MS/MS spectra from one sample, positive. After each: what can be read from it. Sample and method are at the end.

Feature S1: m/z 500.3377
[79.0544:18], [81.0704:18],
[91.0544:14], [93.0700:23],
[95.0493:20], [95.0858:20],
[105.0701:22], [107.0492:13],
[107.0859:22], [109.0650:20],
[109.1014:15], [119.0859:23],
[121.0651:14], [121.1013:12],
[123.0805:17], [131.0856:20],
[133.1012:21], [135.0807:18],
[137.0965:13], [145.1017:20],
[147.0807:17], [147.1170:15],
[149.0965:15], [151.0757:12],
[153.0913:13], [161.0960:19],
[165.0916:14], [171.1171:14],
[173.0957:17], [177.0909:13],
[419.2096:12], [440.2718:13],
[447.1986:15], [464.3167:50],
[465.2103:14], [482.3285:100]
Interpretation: Not annotated. tR 7.0 min.

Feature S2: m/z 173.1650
[100.0758:3], [100.1122:3],
[117.1024:19] C5H13N2O+, [130.1592:100] C8H20N+,
[156.1385:13] C9H18NO+, [173.1651:90] C9H21N2O+ (precursor)
Interpretation: C9H21N2O+; most likely C9H20N2O as [M+H]+. No structure assigned. Estimated probability 0.99. tR 7.1 min.
Structure candidates for C9H20N2O [M+H]+, most likely first: 1,1-dibutylurea, CCCCN(CCCC)C(N)=O, p=46%; none of these, p=54%

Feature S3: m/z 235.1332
[91.0543:2], [93.0702:1],
[95.0857:2], [105.0700:3] C8H9+,
[107.0856:3] C8H11+, [109.0649:2],
[119.0857:4] C9H11+, [121.1015:2],
[123.0806:4] C8H11O+, [131.0857:3] C10H11+,
[133.1014:3] C10H13+, [135.0807:2],
[143.0861:1], [147.0806:2] C10H11O+,
[147.1171:5] C11H15+, [149.0965:2],
[151.0756:24] C9H11O2+, [157.1014:2],
[159.0806:1], [161.0600:3] C10H9O2+,
[161.0963:4] C11H13O+, [161.1325:2],
[171.1171:3] C13H15+, [175.0758:3] C11H11O2+,
[175.1120:8] C12H15O+, [175.1480:1],
[177.0913:58] C11H13O2+, [179.0711:2],
[189.0914:2], [189.1275:5] C13H17O+,
[193.1226:3] C12H17O2+, [199.1125:2],
[203.1057:2], [217.0881:2],
[217.1227:6] C14H17O2+, [235.1333:100] C14H19O3+ (precursor)
Interpretation: Ion formula C14H19O3+; adduct and structure open. Estimated probability 1.00. tR 7.1 min.

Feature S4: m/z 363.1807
[83.0494:17] C5H7O+, [85.0651:17] C5H9O+,
[93.0700:19] C7H9+, [105.0700:23] C8H9+,
[107.0856:22] C8H11+, [109.0648:18] C7H9O+,
[119.0858:22] C9H11+, [121.0649:17] C8H9O+,
[133.1011:22] C10H13+, [135.0806:22] C9H11O+,
[145.1014:19] C11H13+, [147.0806:18] C10H11O+,
[149.0234:21] C8H5O3+, [149.0964:19] C10H13O+,
[157.1015:18] C12H13+, [161.0965:22] C11H13O+,
[163.0753:18] C10H11O2+, [165.0913:17] C10H13O2+,
[171.1167:18] C13H15+, [173.0965:19] C12H13O+,
[187.1118:17] C13H15O+, [239.1441:25] C17H19O+,
[243.1378:18] C16H19O2+, [257.1544:20] C17H21O2+,
[267.1381:18] C18H19O2+, [271.1693:19] C18H23O2+,
[281.1534:21] C19H21O2+, [285.1490:33] C18H21O3+,
[299.1646:61] C19H23O3+, [303.1589:34] C18H23O4+,
[317.1742:36], [327.1592:46] C20H23O4+,
[345.1700:80] C20H25O5+, [345.2067:21],
[346.1714:22], [363.1802:100] C20H27O6+ (precursor)
Interpretation: Ion formula C20H27O6+; adduct and structure open. Estimated probability 1.00. tR 7.1 min.

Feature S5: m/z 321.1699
[83.0493:17] C5H7O+, [95.0492:19] C6H7O+,
[95.0856:16] C7H11+, [105.0699:17] C8H9+,
[107.0856:31] C8H11+, [109.0651:24] C7H9O+,
[119.0858:18] C9H11+, [121.1014:21] C9H13+,
[123.0804:19] C8H11O+, [133.1015:17] C10H13+,
[135.0806:20] C9H11O+, [145.1015:19] C11H13+,
[149.0963:21] C10H13O+, [151.0755:18] C9H11O2+,
[153.0909:18] C9H13O2+, [157.1015:20] C12H13+,
[159.1168:18] C12H15+, [167.0708:16] C9H11O3+,
[171.1172:19] C13H15+, [173.0961:18] C12H13O+,
[173.1325:19] C13H17+, [175.1118:21] C12H15O+,
[187.1120:17] C13H15O+, [197.1328:16] C15H17+,
[201.0909:19] C13H13O2+, [201.1275:20] C14H17O+,
[215.1431:20] C15H19O+, [225.1276:17] C16H17O+,
[243.1384:30] C16H19O2+, [257.1541:37] C17H21O2+,
[261.1487:32] C16H21O3+, [275.1644:36] C17H23O3+,
[285.1488:40] C18H21O3+, [303.1591:77] C18H23O4+,
[303.1955:20], [321.1695:100] C18H25O5+ (precursor)
Interpretation: C18H25O5+; most likely C18H24O5 as [M+H]+. No structure assigned. Estimated probability 0.89. tR 7.1 min.

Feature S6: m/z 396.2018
[95.0856:15] C7H11+, [107.0856:17] C8H11+,
[109.1015:13] C8H13+, [119.0857:16] C9H11+,
[133.1014:14] C10H13+, [135.0808:14] C9H11O+,
[159.1168:15] C12H15+, [171.1169:17] C13H15+,
[173.0965:18] C12H13O+, [187.1123:13] C13H15O+,
[203.1064:13] C13H15O2+, [241.1224:17],
[255.1380:22] C17H19O2+, [269.1538:21] C18H21O2+,
[273.1488:20] C17H21O3+, [283.1335:21] C18H19O3+,
[283.1695:14] C19H23O2+, [287.1279:13] C17H19O4+,
[287.1642:22] C18H23O3+, [297.1490:26] C19H21O3+,
[297.1853:19], [301.1437:33] C18H21O4+,
[301.1796:15] C19H25O3+, [315.1591:46] C19H23O4+,
[315.1957:23], [319.1543:26] C18H23O5+,
[325.1800:13], [329.1385:17] C19H21O5+,
[333.1701:52] C19H25O5+, [343.1539:42] C20H23O5+,
[343.1913:33], [347.1491:25] C19H23O6+,
[361.1645:100] C20H25O6+, [361.2024:44],
[379.1752:78] C20H27O7+, [379.2137:17]
Interpretation: C20H30NO7+; most likely C20H26O7 as [M+NH4]+. No structure assigned. Estimated probability 0.99. tR 7.1 min.

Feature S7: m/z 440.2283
[95.0857:23] C7H11+, [97.0651:24] C6H9O+,
[107.0857:22] C8H11+, [109.0649:24] C7H9O+,
[109.1014:17] C8H13+, [115.0756:76] C6H11O2+,
[117.0912:53] C6H13O2+, [119.0856:21] C9H11+,
[133.1013:20] C10H13+, [135.0804:19] C9H11O+,
[145.1015:24] C11H13+, [147.0805:18] C10H11O+,
[157.1014:17] C12H13+, [159.1172:18] C12H15+,
[165.0915:17] C10H13O2+, [281.1537:20] C19H21O2+,
[285.1485:17], [299.1643:22] C19H23O3+,
[327.1596:29] C20H23O4+, [331.1543:17] C19H23O5+,
[341.1749:35] C21H25O4+, [345.1703:31] C20H25O5+,
[355.1541:20] C21H23O5+, [359.1855:48] C21H27O5+,
[363.1823:18], [369.1674:18],
[369.2083:18], [373.1653:26] C21H25O6+,
[377.1574:18], [377.1968:38] C21H29O6+,
[387.1786:52], [387.2257:20] C19H33NO7+•,
[391.1756:33] C21H27O7+, [405.1515:18],
[405.1916:100] C22H29O7+, [423.2066:46]
Interpretation: Ion formula C22H34NO8+; adduct and structure open. Estimated probability 1.00. tR 7.1 min.

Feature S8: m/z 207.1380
[81.0701:8] C6H9+, [85.0286:9] C4H5O2+,
[93.0700:17] C7H9+, [95.0858:7] C7H11+,
[97.0651:9] C6H9O+, [99.0442:7] C5H7O2+,
[105.0700:16] C8H9+, [107.0857:33] C8H11+,
[109.0649:22] C7H9O+, [109.1013:66] C8H13+,
[119.0857:27] C9H11+, [121.1013:26] C9H13+,
[123.0806:27] C8H11O+, [123.1169:14] C9H15+,
[133.0650:7] C9H9O+, [133.1013:12] C10H13+,
[137.0598:11] C8H9O2+, [137.0963:9] C9H13O+,
[137.1326:7] C10H17+, [139.0755:9] C8H11O2+,
[139.1119:11] C9H15O+, [145.1011:7] C11H13+,
[147.0807:22] C10H11O+, [147.1170:57] C11H15+,
[149.0964:23] C10H13O+, [151.0395:8],
[151.0756:76] C9H11O2+, [161.0963:12] C11H13O+,
[161.1327:27] C12H17+, [165.0911:8] C10H13O2+,
[165.1277:57] C11H17O+, [171.1170:13] C13H15+,
[174.1040:7], [179.1433:25] C12H19O+,
[189.1276:64] C13H17O+, [207.1382:100] C13H19O2+ (precursor)
Interpretation: Ion formula C13H19O2+; adduct and structure open. Estimated probability 1.00. tR 7.1 min.

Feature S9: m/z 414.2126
[95.0494:24] C6H7O+, [95.0856:21] C7H11+,
[107.0855:27] C8H11+, [109.0652:26] C7H9O+,
[119.0860:23] C9H11+, [121.0651:21] C8H9O+,
[121.1015:21] C9H13+, [133.1014:21] C10H13+,
[135.0808:19] C9H11O+, [145.1015:20] C11H13+,
[149.0960:22] C10H13O+, [157.1014:22] C12H13+,
[161.0965:21] C11H13O+, [163.1121:20] C11H15O+,
[241.1241:21], [255.1384:24] C17H19O2+,
[259.1330:28], [273.1494:27] C17H21O3+,
[287.1639:21] C18H23O3+, [291.1591:19] C17H23O4+,
[301.1437:38] C18H21O4+, [305.1747:22] C18H25O4+,
[315.1594:27] C19H23O4+, [319.1543:52] C18H23O5+,
[329.1380:22] C19H21O5+, [333.1700:47] C19H25O5+,
[337.1649:22] C18H25O6+, [343.1911:22],
[347.1490:38] C19H23O6+, [347.1864:19],
[351.1810:33] C19H27O6+, [361.1644:57] C20H25O6+,
[361.2025:29], [365.1603:39] C19H25O7+,
[379.1749:100] C20H27O7+, [397.1870:46] C20H29O8+
Interpretation: C20H32NO8+; most likely C20H28O8 as [M+NH4]+. No structure assigned. Estimated probability 0.96. tR 7.2 min.

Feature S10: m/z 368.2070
[95.0855:3], [101.0598:6] C5H9O2+,
[105.0701:3], [107.0855:2],
[119.0857:3], [133.0649:3],
[133.1014:3], [134.0728:12] C9H10O+•,
[135.0806:5] C9H11O+, [159.1169:2],
[171.1170:3], [173.1327:2],
[206.1542:100] C13H20NO+, [207.1619:10],
[217.1231:2], [227.1432:3],
[231.1385:3], [241.1593:3],
[245.1541:4], [255.1382:3],
[259.1695:4] C17H23O2+, [269.1542:4],
[273.1489:5] C17H21O3+, [287.1642:9] C18H23O3+,
[291.1594:4], [301.1441:3],
[305.1388:3], [305.1752:9] C18H25O4+,
[315.1594:8] C19H23O4+, [315.1962:3],
[319.1546:6] C18H23O5+, [333.1331:4],
[333.1701:19] C19H25O5+, [333.2072:4],
[351.1430:4], [351.1808:15] C19H27O6+
Interpretation: Ion formula C19H30NO6+; adduct and structure open. Estimated probability 1.00. tR 7.2 min.

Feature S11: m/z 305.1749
[81.0701:4] C6H9+, [93.0700:4] C7H9+,
[95.0493:4], [107.0857:5] C8H11+,
[109.0650:70] C7H9O+, [111.0805:7] C7H11O+,
[119.0856:4] C9H11+, [133.1013:4] C10H13+,
[145.1013:4] C11H13+, [151.0756:100] C9H11O2+,
[153.0912:11] C9H13O2+, [157.1015:5] C12H13+,
[159.1171:4] C12H15+, [161.0962:4] C11H13O+,
[173.0963:6] C12H13O+, [187.1123:4] C13H15O+,
[196.1051:4], [199.1118:4] C14H15O+,
[201.1276:4] C14H17O+, [227.1435:6] C16H19O+,
[229.1226:4] C15H17O2+, [238.1160:5],
[241.1593:5] C17H21O+, [245.1164:4],
[245.1538:9] C16H21O2+, [247.1332:5] C15H19O3+,
[259.1701:5] C17H23O2+, [263.1646:23] C16H23O3+,
[269.1540:6] C18H21O2+, [270.1419:6],
[286.1985:7], [286.7006:10],
[287.1282:5], [287.1644:16] C18H23O3+,
[287.2040:9], [305.1757:27] C18H25O4+ (precursor)
Interpretation: Ion formula C18H25O4+; adduct and structure open. Estimated probability 1.00. tR 7.2 min.

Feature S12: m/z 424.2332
[81.0703:18] C6H9+, [86.0966:53],
[87.0444:21] C4H7O2+, [95.0493:22] C6H7O+,
[107.0858:24] C8H11+, [109.0650:19] C7H9O+,
[109.1013:20] C8H13+, [119.0855:20] C9H11+,
[135.0808:21] C9H11O+, [145.1013:20] C11H13+,
[157.1012:20] C12H13+, [171.1171:18] C13H15+,
[179.1065:29] C11H15O2+, [183.1169:19] C14H15+,
[283.1328:19], [283.1646:20],
[297.1846:19] C20H25O2+, [301.1437:19],
[311.1642:29] C20H23O3+, [325.1804:28] C21H25O3+,
[329.1382:22] C19H21O5+, [329.1755:28] C20H25O4+,
[343.1540:31] C20H23O5+, [343.1912:47] C21H27O4+,
[347.1487:22] C19H23O6+, [353.1743:25] C22H25O4+,
[361.1639:34], [361.2018:30] C21H29O5+,
[371.1475:23], [371.1857:59] C22H27O5+,
[375.1414:25], [375.1824:20],
[389.1575:46], [389.1966:100] C22H29O6+,
[407.1605:53], [407.2079:43] C22H31O7+
Interpretation: Ion formula C22H34NO7+; adduct and structure open. Estimated probability 1.00. tR 7.2 min.

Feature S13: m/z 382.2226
[107.0857:15] C8H11+, [119.0859:13] C9H11+,
[133.1012:15] C10H13+, [145.1016:13] C11H13+,
[155.1070:13] C9H15O2+, [171.1171:16] C13H15+,
[177.0914:13] C11H13O2+, [203.1069:17] C13H15O2+,
[217.1225:13] C14H17O2+, [231.1382:15] C15H19O2+,
[241.1591:14] C17H21O+, [259.1337:15],
[259.1699:23] C17H23O2+, [263.1289:16] C15H19O4+,
[269.1540:16] C18H21O2+, [273.1488:19] C17H21O3+,
[273.1854:15] C18H25O2+, [283.1696:24] C19H23O2+,
[287.1285:15] C17H19O4+, [287.1643:26] C18H23O3+,
[301.1436:25] C18H21O4+, [301.1801:48] C19H25O3+,
[305.1385:19] C17H21O5+, [305.1750:20] C18H25O4+,
[311.1645:14] C20H23O3+, [315.1597:13] C19H23O4+,
[319.1541:34] C18H23O5+, [319.1906:35] C19H27O4+,
[329.1386:18], [329.1752:56] C20H25O4+,
[333.1328:15], [333.1705:16] C19H25O5+,
[347.1486:52], [347.1860:100] C20H27O5+,
[365.1589:45], [365.1967:62] C20H29O6+
Interpretation: C20H32NO6+; most likely C20H28O6 as [M+NH4]+. No structure assigned. Estimated probability 0.96. tR 7.2 min.

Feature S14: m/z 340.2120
[107.0856:9] C8H11+, [109.0650:14] C7H9O+,
[111.0806:8] C7H11O+, [138.1279:9],
[151.0756:17] C9H11O2+, [155.1069:12] C9H15O2+,
[159.1172:9] C12H15+, [165.0915:8] C10H13O2+,
[173.0964:25] C12H13O+, [175.1119:8] C12H15O+,
[177.0913:8] C11H13O2+, [201.1280:8],
[203.1071:9], [205.1226:24] C13H17O2+,
[217.1230:10], [219.1384:8] C14H19O2+,
[231.1383:10] C15H19O2+, [241.1590:8] C17H21O+,
[245.1173:13] C15H17O3+, [245.1539:22] C16H21O2+,
[247.1334:10] C15H19O3+, [259.1332:10] C16H19O3+,
[259.1695:21] C17H23O2+, [263.1286:9] C15H19O4+,
[263.1638:8] C16H23O3+, [269.1537:10] C18H21O2+,
[273.1124:8], [277.1437:17] C16H21O4+,
[277.1795:11] C17H25O3+, [287.1286:8],
[287.1643:41] C18H23O3+, [291.1230:13],
[305.1386:30], [305.1750:100] C18H25O4+,
[323.1489:33], [323.1859:37] C18H27O5+
Interpretation: C18H30NO5+; most likely C18H26O5 as [M+NH4]+. No structure assigned. Estimated probability 0.98. tR 7.2 min.

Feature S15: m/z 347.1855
[81.0701:15] C6H9+, [93.0701:15] C7H9+,
[95.0858:12] C7H11+, [97.0651:11] C6H9O+,
[105.0699:11] C8H9+, [107.0858:14] C8H11+,
[109.0647:14] C7H9O+, [119.0856:12] C9H11+,
[121.1014:13] C9H13+, [131.0856:11] C10H11+,
[133.1014:14] C10H13+, [135.0806:15] C9H11O+,
[145.1013:16] C11H13+, [157.1016:12] C12H13+,
[159.0806:11] C11H11O+, [159.1169:17] C12H15+,
[161.0963:11] C11H13O+, [171.1169:15] C13H15+,
[173.0961:13] C12H13O+, [183.1176:11] C14H15+,
[187.1120:12] C13H15O+, [199.1124:10] C14H15O+,
[201.1279:12] C14H17O+, [203.1066:11] C13H15O2+,
[227.1069:14] C15H15O2+, [227.1421:12],
[241.1589:12] C17H21O+, [259.0902:12],
[269.1541:19] C18H21O2+, [273.1122:12] C16H17O4+,
[283.1695:25] C19H23O2+, [287.1644:12] C18H23O3+,
[301.1800:18] C19H25O3+, [311.1646:28] C20H23O3+,
[329.1753:56] C20H25O4+, [347.1852:100] C20H27O5+ (precursor)
Interpretation: Ion formula C20H27O5+; adduct and structure open. Estimated probability 1.00. tR 7.2 min.

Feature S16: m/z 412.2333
[95.0858:27] C7H11+, [107.0857:31] C8H11+,
[119.0857:33] C9H11+, [121.1014:30] C9H13+,
[123.0805:28] C8H11O+, [133.1017:28] C10H13+,
[173.0967:27] C12H13O+, [175.1120:28] C12H15O+,
[229.1227:31], [257.1537:33],
[271.1333:35], [271.1698:28] C18H23O2+,
[285.1489:38] C18H21O3+, [299.1283:33] C18H19O4+,
[299.1645:57] C19H23O3+, [303.1589:29] C18H23O4+,
[313.1801:39] C20H25O3+, [317.1383:52] C18H21O5+,
[317.1753:43] C19H25O4+, [327.1599:43] C20H23O4+,
[331.1540:49] C19H23O5+, [331.1907:54] C20H27O4+,
[335.1491:33] C18H23O6+, [335.1864:33] C19H27O5+,
[341.1751:30] C21H25O4+, [345.1330:30],
[345.1703:48] C20H25O5+, [349.1648:51] C19H25O6+,
[359.1476:34], [359.1862:86] C21H27O5+,
[363.1432:48], [363.1812:31] C20H27O6+,
[377.1583:98], [377.1973:100] C21H29O6+,
[395.1647:55], [395.2083:38]
Interpretation: C21H34NO7+; most likely C21H30O7 as [M+NH4]+. No structure assigned. Estimated probability 0.96. tR 7.2 min.

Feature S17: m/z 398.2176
[95.0494:17] C6H7O+, [95.0858:16] C7H11+,
[105.0699:17] C8H9+, [107.0857:16] C8H11+,
[109.0650:19] C7H9O+, [109.1014:17] C8H13+,
[119.0857:19] C9H11+, [121.1014:19] C9H13+,
[149.0964:17] C10H13O+, [155.1067:21] C9H15O2+,
[187.1121:16] C13H15O+, [243.1386:17],
[257.1540:29] C17H21O2+, [261.1483:17] C16H21O3+,
[271.1332:19] C17H19O3+, [271.1678:23],
[275.1625:18], [285.1487:27] C18H21O3+,
[299.1646:29] C19H23O3+, [303.1234:18] C17H19O5+,
[303.1594:38] C18H23O4+, [313.1433:19] C19H21O4+,
[317.1750:52] C19H25O4+, [321.1699:30] C18H25O5+,
[327.1593:20] C20H23O4+, [331.1544:34] C19H23O5+,
[335.1482:21], [335.1859:47] C19H27O5+,
[345.1700:64] C20H25O5+, [345.2068:17],
[349.1653:30] C19H25O6+, [363.1425:31],
[363.1807:100] C20H27O6+, [366.2429:18],
[381.1524:25], [381.1912:55] C20H29O7+
Interpretation: C20H32NO7+; most likely C20H28O7 as [M+NH4]+. No structure assigned. Estimated probability 0.96. tR 7.2 min.

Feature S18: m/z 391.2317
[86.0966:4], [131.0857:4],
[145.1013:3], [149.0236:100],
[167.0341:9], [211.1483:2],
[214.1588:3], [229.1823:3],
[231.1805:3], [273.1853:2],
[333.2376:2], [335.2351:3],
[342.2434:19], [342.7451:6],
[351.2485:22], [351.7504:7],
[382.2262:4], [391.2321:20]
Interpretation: Unknown. tR 7.2 min.

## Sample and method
Source given for the study: Ocean Environmental Samples
Acquired on: Q Exactive
Method: Q Exactive LC-MS
Study: 220420 PlumesBlooms EnvMetabOrbi
